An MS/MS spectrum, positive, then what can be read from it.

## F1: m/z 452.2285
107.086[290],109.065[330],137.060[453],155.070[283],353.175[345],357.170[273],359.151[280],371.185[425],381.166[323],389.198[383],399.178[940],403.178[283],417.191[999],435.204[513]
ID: Likely formula C23H30O8 ([M+NH4]+, ion C23H34NO8+). Retention 7.3 min.
Annotated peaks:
- 107.086 C8H11+
- 109.065 C7H9O+
- 137.060 C8H9O2+
- 155.070 C8H11O3+
- 353.175 C22H25O4+ (loss of CH9NO4)
- 357.170 C21H25O5+ (loss of C2H9NO3)
- 371.185 C22H27O5+ (loss of CH7NO3)
- 417.191 C23H29O7+ (loss of H2O + NH3)

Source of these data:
Source given for the study: Ocean Environmental Samples
MS platform: Q Exactive
This injection: method: Q Exactive
Dataset: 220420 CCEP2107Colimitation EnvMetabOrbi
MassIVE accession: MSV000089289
